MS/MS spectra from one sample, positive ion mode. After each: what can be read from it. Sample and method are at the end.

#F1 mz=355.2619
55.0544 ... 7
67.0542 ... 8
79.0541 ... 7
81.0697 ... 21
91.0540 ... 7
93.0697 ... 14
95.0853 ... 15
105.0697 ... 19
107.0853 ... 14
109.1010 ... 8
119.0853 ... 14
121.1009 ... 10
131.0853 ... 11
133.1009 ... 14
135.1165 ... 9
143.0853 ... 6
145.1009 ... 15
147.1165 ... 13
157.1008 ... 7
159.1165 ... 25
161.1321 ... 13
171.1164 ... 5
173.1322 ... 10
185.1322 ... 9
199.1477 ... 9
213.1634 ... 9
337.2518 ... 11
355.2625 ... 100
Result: Composition C24H35O2+; not identified further. Class: Steroids and steroid derivatives. May be an in-source fragment. Eluted at 158 s.
Peak formulas, by exact mass: 355.2625 precursor; 337.2518 C24H33O+ loss of H2O; 213.1634 C16H21+; 199.1477 C15H19+; 185.1322 C14H17+; 173.1322 C13H17+; 171.1164 C13H15+; 161.1321 C12H17+; 159.1165 C12H15+; 157.1008 C12H13+; 147.1165 C11H15+; 145.1009 C11H13+; 143.0853 C11H11+; 135.1165 C10H15+; 133.1009 C10H13+; 131.0853 C10H11+; 121.1009 C9H13+; 119.0853 C9H11+; 109.1010 C8H13+; 107.0853 C8H11+; 105.0697 C8H9+; 95.0853 C7H11+; 93.0697 C7H9+; 91.0540 C7H7+; 81.0697 C6H9+; 79.0541 C6H7+; 67.0542 C5H7+; 55.0544 C4H7+

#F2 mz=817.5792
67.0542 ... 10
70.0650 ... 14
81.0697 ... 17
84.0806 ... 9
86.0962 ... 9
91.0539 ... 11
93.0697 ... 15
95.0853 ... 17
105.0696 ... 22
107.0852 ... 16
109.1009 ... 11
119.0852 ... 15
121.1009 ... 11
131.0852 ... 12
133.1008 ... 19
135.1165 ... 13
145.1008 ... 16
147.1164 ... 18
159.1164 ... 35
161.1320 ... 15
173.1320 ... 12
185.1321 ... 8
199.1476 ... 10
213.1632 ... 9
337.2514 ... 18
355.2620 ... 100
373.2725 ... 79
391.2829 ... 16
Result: cholic acid, C24H40O5, [2M+H]+, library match (level 2). SMILES CC(CCC(=O)O)C1CCC2C3C(O)CC4CC(O)CCC4(C)C3CC(O)C12C. Eluted at 159 s.
Peak formulas, by exact mass: 373.2725 C24H37O3+; 355.2620 C24H35O2+; 337.2514 C24H33O+; 213.1632 C16H21+; 199.1476 C15H19+; 185.1321 C14H17+; 173.1320 C13H17+; 161.1320 C12H17+; 159.1164 C12H15+; 147.1164 C11H15+; 145.1008 C11H13+; 135.1165 C10H15+; 133.1008 C10H13+; 131.0852 C10H11+; 121.1009 C9H13+; 119.0852 C9H11+; 109.1009 C8H13+; 107.0852 C8H11+; 105.0696 C8H9+; 95.0853 C7H11+; 93.0697 C7H9+; 91.0539 C7H7+; 81.0697 C6H9+; 67.0542 C5H7+

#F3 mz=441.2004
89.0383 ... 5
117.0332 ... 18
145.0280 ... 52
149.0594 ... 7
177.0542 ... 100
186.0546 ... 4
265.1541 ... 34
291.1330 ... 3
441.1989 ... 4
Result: Level 3: C24H28N2O6 | [M+H]+ | Diferuloyl putrescine or isomer | COc1cc(C=CC(=O)NCCCCNC(=O)C=Cc2ccc(O)c(OC)c2)ccc1O. Class: Phenols. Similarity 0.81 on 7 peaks. Eluted at 160 s.
Peak formulas, by exact mass: 441.1989 precursor; 265.1541 C14H21N2O3+; 177.0542 C10H9O3+; 149.0594 C9H9O2+; 145.0280 C9H5O2+; 117.0332 C8H5O+

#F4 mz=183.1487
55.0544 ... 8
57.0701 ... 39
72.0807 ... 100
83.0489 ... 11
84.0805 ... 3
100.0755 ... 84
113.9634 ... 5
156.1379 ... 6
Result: Composition C10H19N2O+; not identified further. Eluted at 161 s.
Peak formulas, by exact mass: 156.1379 C9H18NO+ loss of HCN; 100.0755 C5H10NO+ loss of C5H9N; 83.0489 C5H7O+; 72.0807 C4H10N+; 57.0701 C4H9+; 55.0544 C4H7+

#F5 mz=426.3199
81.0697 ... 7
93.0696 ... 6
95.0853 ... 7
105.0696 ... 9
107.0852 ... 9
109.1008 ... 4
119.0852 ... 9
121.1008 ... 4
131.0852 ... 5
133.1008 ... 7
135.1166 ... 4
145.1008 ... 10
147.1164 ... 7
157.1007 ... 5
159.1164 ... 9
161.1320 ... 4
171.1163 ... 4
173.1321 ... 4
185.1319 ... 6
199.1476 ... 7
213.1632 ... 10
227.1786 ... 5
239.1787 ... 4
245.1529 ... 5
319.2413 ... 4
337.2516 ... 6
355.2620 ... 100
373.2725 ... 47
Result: Putatively cholic acid (C24H40O5, [M+NH4]+): CC(CCC(=O)O)C1CCC2C3C(O)CC4CC(O)CCC4(C)C3CC(O)C12C Regioisomers cannot be ruled out by MS2. (Lipids and lipid-like molecules / Steroids and steroid derivatives). Eluted at 161 s.
Peak formulas, by exact mass: 373.2725 C24H37O3+ loss of 2 H2O + NH3; 355.2620 C24H35O2+ loss of H9NO3; 337.2516 C24H33O+ loss of H11NO4; 227.1786 C17H23+; 213.1632 C16H21+; 199.1476 C15H19+; 185.1319 C14H17+; 173.1321 C13H17+; 171.1163 C13H15+; 161.1320 C12H17+; 159.1164 C12H15+; 157.1007 C12H13+; 147.1164 C11H15+; 145.1008 C11H13+; 133.1008 C10H13+; 131.0852 C10H11+; 121.1008 C9H13+; 119.0852 C9H11+; 109.1008 C8H13+; 107.0852 C8H11+; 105.0696 C8H9+; 95.0853 C7H11+; 93.0696 C7H9+; 81.0697 C6H9+

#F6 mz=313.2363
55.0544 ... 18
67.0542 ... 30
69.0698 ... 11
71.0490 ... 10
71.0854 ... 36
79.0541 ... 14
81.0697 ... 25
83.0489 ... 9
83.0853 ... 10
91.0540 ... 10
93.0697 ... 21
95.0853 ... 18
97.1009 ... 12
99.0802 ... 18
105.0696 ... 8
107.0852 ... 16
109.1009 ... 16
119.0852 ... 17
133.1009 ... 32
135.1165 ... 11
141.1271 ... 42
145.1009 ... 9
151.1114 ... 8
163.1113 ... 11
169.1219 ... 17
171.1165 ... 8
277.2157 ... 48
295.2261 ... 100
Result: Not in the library, but it fragments like FA 18:3;O offset by +18.0106 = +H2O. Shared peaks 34, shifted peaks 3. Ion formula C18H33O4+. Likely change: water added: a hydrated form, or a less dehydrated ion of the same compound. The formula is firmer than the structure. Eluted at 162 s.
Peak formulas, by exact mass: 295.2261 C18H31O3+ loss of H2O; 277.2157 C18H29O2+ loss of 2 H2O; 171.1165 C13H15+; 169.1219 C10H17O2+; 163.1113 C11H15O+; 151.1114 C10H15O+; 145.1009 C11H13+; 141.1271 C9H17O+; 135.1165 C10H15+; 133.1009 C10H13+; 119.0852 C9H11+; 109.1009 C8H13+; 107.0852 C8H11+; 105.0696 C8H9+; 99.0802 C6H11O+; 97.1009 C7H13+; 95.0853 C7H11+; 93.0697 C7H9+; 91.0540 C7H7+; 83.0853 C6H11+; 83.0489 C5H7O+; 81.0697 C6H9+; 79.0541 C6H7+; 71.0854 C5H11+; 71.0490 C4H7O+; 69.0698 C5H9+; 67.0542 C5H7+; 55.0544 C4H7+

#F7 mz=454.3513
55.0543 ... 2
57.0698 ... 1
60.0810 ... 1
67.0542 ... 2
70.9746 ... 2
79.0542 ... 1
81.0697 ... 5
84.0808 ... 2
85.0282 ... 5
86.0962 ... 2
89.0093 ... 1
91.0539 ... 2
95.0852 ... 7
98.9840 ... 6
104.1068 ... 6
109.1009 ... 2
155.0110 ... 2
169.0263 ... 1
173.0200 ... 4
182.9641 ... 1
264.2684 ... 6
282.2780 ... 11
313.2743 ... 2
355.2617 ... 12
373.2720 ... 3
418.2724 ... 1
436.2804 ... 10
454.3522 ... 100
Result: [M+H]+ of CAR 19:2;O, C26H47NO5 (rule-based lipid annotation). Eluted at 162 s.
Peak formulas, by exact mass: 454.3522 precursor; 373.2720 C24H37O3+ loss of C2H11NO2; 355.2617 C24H35O2+ loss of C2H13NO3; 282.2780 C18H36NO+; 264.2684 C18H34N+; 109.1009 C8H13+; 104.1068 C5H14NO+; 95.0852 C7H11+; 91.0539 C7H7+; 86.0962 C5H12N+; 85.0282 C4H5O2+; 84.0808 C5H10N+; 81.0697 C6H9+; 79.0542 C6H7+; 67.0542 C5H7+; 60.0810 C3H10N+; 57.0698 C4H9+; 55.0543 C4H7+

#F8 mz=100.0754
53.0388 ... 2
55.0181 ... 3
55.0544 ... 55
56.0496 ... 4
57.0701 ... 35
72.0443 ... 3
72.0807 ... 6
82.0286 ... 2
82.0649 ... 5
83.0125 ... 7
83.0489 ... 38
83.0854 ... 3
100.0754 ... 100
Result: Composition C5H10NO+; not identified further. Eluted at 163 s.
Peak formulas, by exact mass: 100.0754 precursor; 83.0489 C5H7O+ loss of NH3; 82.0649 C5H8N+ loss of H2O; 72.0807 C4H10N+ loss of CO; 72.0443 C3H6NO+ loss of C2H4; 57.0701 C4H9+ loss of HNCO; 56.0496 C3H6N+ loss of C2H4O; 55.0544 C4H7+ loss of CH3NO; 55.0181 C3H3O+ loss of C2H7N

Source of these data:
Species: Mus musculus
Mass spectrometer: Q Exactive
Preparation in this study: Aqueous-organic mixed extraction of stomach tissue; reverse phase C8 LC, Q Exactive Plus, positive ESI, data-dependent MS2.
Sample: material: stomach tissue; time: 89 days; method: C8 reverse phase, positive ESI, Q Exactive Plus, ddMS2; stomach position: middle; health: uninfected
Data set: Mice GIMap Stomach Positive
MassIVE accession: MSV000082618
